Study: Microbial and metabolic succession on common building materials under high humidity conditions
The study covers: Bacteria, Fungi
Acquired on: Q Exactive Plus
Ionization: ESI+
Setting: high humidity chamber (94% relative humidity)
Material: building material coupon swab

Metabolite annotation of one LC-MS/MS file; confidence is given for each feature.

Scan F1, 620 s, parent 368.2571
- INTENSE (30-100%): 191.1060 [C12H15O2+ loss of C12H19N],368.2584 [C24H34NO2+ precursor],179.1061 [C11H15O2+ loss of C13H19N]
- FAINT (0-10%): 95.0859 [C7H11+],327.0756,149.1319 [C11H17+],109.1014 [C8H13+],67.0547 [C5H7+],139.0394,199.1470 [C15H19+ loss of C9H15NO2],81.0705 [C6H9+],139.9037,114.9199,71.0857
Interpretation: Best ion formula, uncertain: C24H34NO2+.

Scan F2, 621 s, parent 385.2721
- INTENSE (30-100%): 109.1012 [C8H13+]
- MODERATE (10-30%): 67.0548 [C5H7+],191.1062 [C12H15O2+ loss of C13H22O]
- FAINT (0-10%): 369.2056,179.1071 [C11H15O2+],81.0703 [C6H9+]
Interpretation: The ion is C25H37O3+.
Structure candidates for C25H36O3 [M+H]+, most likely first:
- CC12CCCCC1CCC1(C)C2CCC2(C)C(c3ccc(=O)oc3)CCC21O, p=0.05
- CC1=C(CCC2(C)C3CCC(CO)=CC3C2C2=CC(=O)OC2)C(C)(C)CCC1, p=0.04
- CC(C)=CCCC(C)=CCCC1(C)C2CCC(CO)=CC2C1C1=CC(=O)OC1, p=0.04
- something else, p=0.87

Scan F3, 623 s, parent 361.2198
- INTENSE (30-100%): 129.0179 [C5H5O4+]
- MODERATE (10-30%): 111.0076 [C5H3O3+],95.0860 [C7H11+],185.0802 [C9H13O4+ loss of C9H20O3]
- FAINT (0-10%): 139.0025,81.0703 [C6H9+],109.1012 [C8H13+],67.0547 [C5H7+],145.1012,157.0130,316.2250,57.0704
Interpretation: Tributyl citrate, CCCCOC(=O)CC(O)(CC(=O)OCCCC)C(=O)OCCCC or a close isomer (C18H32O7, [M+H]+). Class: Carboxylic acids and derivatives.
Structure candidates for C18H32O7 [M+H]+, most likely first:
- Tributyl citrate, CCCCOC(=O)CC(O)(CC(=O)OCCCC)C(=O)OCCCC, p=0.28
- tris(2-methylpropyl) 2-hydroxypropane-1,2,3-tricarboxylate, CC(C)COC(=O)CC(O)(CC(=O)OCC(C)C)C(=O)OCC(C)C, p=0.04
- something else, p=0.68

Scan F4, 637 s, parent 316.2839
- INTENSE (30-100%): 81.0703 [C6H9+],95.0856 [C7H11+],97.1012 [C7H13+],83.0858 [C6H11+],69.0703 [C5H9+],71.0860 [C5H11+],245.2261 [C18H29+ loss of H9NO3],123.1166 [C9H15+ loss of C9H23NO3],253.2513 [C17H33O+ loss of CH5NO2],67.0547 [C5H7+],263.2350,109.1009 [C8H13+],111.1165 [C8H15+],187.1114,57.0704 [C4H9+],133.1008 [C10H13+ loss of C8H25NO3],147.1165 [C11H15+ loss of C7H23NO3],141.1271 [C9H17O+ loss of C9H21NO2],107.0856 [C8H11+]
- MODERATE (10-30%): 161.1324 [C12H17+ loss of C6H21NO3],163.1476 [C12H19+ loss of C6H19NO3],149.1323 [C11H17+ loss of C7H21NO3],175.1480,299.2561,281.2471 [C18H33O2+ loss of H2O + NH3],119.0856 [C9H11+ loss of C9H27NO3],121.1008 [C9H13+ loss of C9H25NO3],235.2414 [C17H31+ loss of CH7NO3]
Interpretation: The ion is C18H38NO3+.

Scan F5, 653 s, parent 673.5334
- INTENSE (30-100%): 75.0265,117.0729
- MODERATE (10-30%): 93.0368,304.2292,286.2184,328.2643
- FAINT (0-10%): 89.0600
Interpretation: No confident match or formula.

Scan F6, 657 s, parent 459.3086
- INTENSE (30-100%): 315.2303 [C21H31O2+ loss of C7H12O3],149.1322 [C11H17+],69.0704 [C5H9+],191.1060 [C12H15O2+]
- MODERATE (10-30%): 83.0860 [C6H11+],95.0857 [C7H11+],81.0702 [C6H9+],107.0857 [C8H11+],163.1476 [C12H19+],245.1539 [C16H21O2+],219.2108 [C16H27+],135.1168 [C10H15+],121.1012 [C9H13+],145.1009 [C11H13+],131.0855 [C10H11+],173.0957 [C12H13O+],93.0699 [C7H9+],316.2332
- FAINT (0-10%): 109.1013 [C8H13+],199.1484 [C15H19+],127.0750 [C7H11O2+],109.0647 [C7H9O+],227.1431 [C16H19O+],57.0705 [C4H9+],125.1327 [C9H17+],231.1380 [C15H19O2+],147.1162 [C11H15+],455.7370
Interpretation: The ion is C28H43O5+.

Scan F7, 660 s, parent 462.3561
- INTENSE (30-100%): 69.0704 [C5H9+],83.0856 [C6H11+]
- MODERATE (10-30%): 267.1733,285.1846,189.0909 [C12H13O2+],409.3102 [C28H41O2+ loss of 2 H2O + NH3],283.1688,57.0705 [C4H9+],173.0957 [C12H13O+]
- FAINT (0-10%): 391.3017,95.0858 [C7H11+],125.1320 [C9H17+],149.1319 [C11H17+],81.0702 [C6H9+],191.1066 [C12H15O2+],107.0859 [C8H11+],55.0549 [C4H7+],109.1015 [C8H13+],123.1171 [C9H15+],265.1579,113.9323,339.2289,93.0698 [C7H9+],90.0242,93.9653
Interpretation: Likely formula C28H44O4 ([M+NH4]+, ion C28H48NO4+).
Structure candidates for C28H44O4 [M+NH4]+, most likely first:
- 3beta,5alpha,9alpha-trihydroxyergosta-7,22-dien-6-one, CC(C)C(C)C=CC(C)C1CCC2C3=CC(=O)C4(O)CC(O)CCC4(C)C3(O)CCC21C, p=0.18
- CC(C)C(C)C=CC(C)C1CCC2C1(C)CCC1C23OOC2(C=C3O)CC(O)CCC12C, p=0.03
- something else, p=0.79

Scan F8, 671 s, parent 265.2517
- INTENSE (30-100%): 265.2516 [C18H33O+ precursor],121.1012 [C9H13+ loss of C9H20O],95.0857 [C7H11+ loss of C11H22O],135.1165 [C10H15+ loss of C8H18O],81.0704 [C6H9+ loss of C12H24O],83.0859 [C6H11+ loss of C12H22O],69.0704 [C5H9+ loss of C13H24O],67.0549 [C5H7+ loss of C13H26O],97.1013 [C7H13+ loss of C11H20O],247.2416 [C18H31+ loss of H2O],109.1012 [C8H13+ loss of C10H20O]
- MODERATE (10-30%): 149.1325 [C11H17+ loss of C7H16O],107.0858 [C8H11+ loss of C10H22O],93.0703 [C7H9+ loss of C11H24O],55.0549 [C4H7+],97.0649 [C6H9O+ loss of C12H24]
- FAINT (0-10%): 111.0807 [C7H11O+ loss of C11H22],57.0705 [C4H9+],111.1169 [C8H15+ loss of C10H18O],123.1167 [C9H15+ loss of C9H18O],163.1476 [C12H19+ loss of C6H14O],79.0547 [C6H7+ loss of C12H26O],177.0906,146.8556,224.7538,148.8062,83.9770,77.0029
Interpretation: The ion is C18H33O+. Class: Fatty Acyls.

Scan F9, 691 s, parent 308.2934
- INTENSE (30-100%): 95.0856 [C7H11+],81.0702 [C6H9+],109.1011 [C8H13+ loss of C12H25NO],67.0548 [C5H7+],121.1012 [C9H13+ loss of C11H25NO],133.1010 [C10H13+ loss of C10H25NO],83.0858 [C6H11+],97.1013 [C7H13+],123.1170 [C9H15+ loss of C11H23NO],69.0702 [C5H9+]
- MODERATE (10-30%): 147.1163 [C11H15+ loss of C9H23NO],291.2673 [C20H35O+ loss of NH3],135.1163 [C10H15+ loss of C10H23NO],93.0700 [C7H9+],119.0854 [C9H11+ loss of C11H27NO],149.1321 [C11H17+ loss of C9H21NO],55.0548 [C4H7+],161.1313 [C12H17+ loss of C8H21NO]
- FAINT (0-10%): 107.0854 [C8H11+],163.1481 [C12H19+ loss of C8H19NO],137.1325 [C10H17+ loss of C10H21NO],105.0695 [C8H9+],97.0648 [C6H9O+],195.2116,91.0545 [C7H7+],100.0756 [C5H10NO+],272.7591,71.0858 [C5H11+]
Interpretation: The ion is C20H38NO+.

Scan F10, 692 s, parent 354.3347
- INTENSE (30-100%): 95.0858 [C7H11+],81.0702 [C6H9+],69.0704 [C5H9+],97.1013 [C7H13+],83.0859 [C6H11+],327.0483,109.1011 [C8H13+],67.0547 [C5H7+],55.0549 [C4H7+]
- MODERATE (10-30%): 175.1470 [C13H19+ loss of C9H25NO2],57.0705 [C4H9+],135.1166 [C10H15+],133.1010 [C10H13+],121.1012 [C9H13+],123.1169 [C9H15+],107.0856 [C8H11+],149.1324 [C11H17+],111.1170 [C8H15+],161.1318 [C12H17+ loss of C10H27NO2],147.1166 [C11H15+],71.0860 [C5H11+],319.2985 [C22H39O+ loss of H2O + NH3],93.0703 [C7H9+]
- FAINT (0-10%): 119.0856 [C9H11+],105.0702 [C8H9+],309.0392,163.1482 [C12H19+ loss of C10H25NO2],177.1647
Interpretation: The ion is C22H44NO2+.

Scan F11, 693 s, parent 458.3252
- INTENSE (30-100%): 315.2306 [C21H31O2+ loss of C7H13NO2],149.1322 [C11H17+]
- MODERATE (10-30%): 191.1062 [C12H15O2+],69.0705 [C5H9+],109.0649 [C7H9O+],316.2339,219.2113 [C16H27+],83.0858 [C6H11+],245.1524 [C16H21O2+],95.0858 [C7H11+],231.1377 [C15H19O2+]
- FAINT (0-10%): 121.1012 [C9H13+],163.1481 [C12H19+],135.1165 [C10H15+],199.1479 [C15H19+],107.0855 [C8H11+],147.1163 [C11H15+],93.0698 [C7H9+],185.1324 [C14H17+],227.1430 [C16H19O+],145.1007 [C11H13+],81.0703 [C6H9+],67.0547,125.1324,173.0963,57.0705
Interpretation: The ion is C28H44NO4+.

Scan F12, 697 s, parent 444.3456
- INTENSE (30-100%): 409.3097 [C28H41O2+ loss of H2O + NH3],69.0705 [C5H9+],189.0907 [C12H13O2+],410.3102
- MODERATE (10-30%): 83.0860 [C6H11+],285.1847 [C19H25O2+ loss of C9H21NO],191.1071 [C12H15O2+],95.0858 [C7H11+],149.1327 [C11H17+],283.1682
- FAINT (0-10%): 109.1015 [C8H13+],81.0701 [C6H9+],135.1173 [C10H15+],107.0858 [C8H11+],133.1011 [C10H13+],121.1015 [C9H13+],425.3036,149.0446,397.3083 [C27H41O2+ loss of CH5NO],125.1326 [C9H17+],147.1169 [C11H15+],123.1166 [C9H15+],163.1477 [C12H19+],159.1173 [C12H15+],267.1769,136.9790,426.3080,67.0549 [C5H7+]
Interpretation: Likely formula C28H42O3 ([M+NH4]+, ion C28H46NO3+).
Structure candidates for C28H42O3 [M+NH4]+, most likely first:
- (14alpha,22e)-14-hydroxyergosta-7,22-diene-3,6-dione, CC(C)C(C)C=CC(C)C1CCC2(O)C3=CC(=O)C4CC(=O)CCC4(C)C3CCC12C, p=0.10
- something else, p=0.90
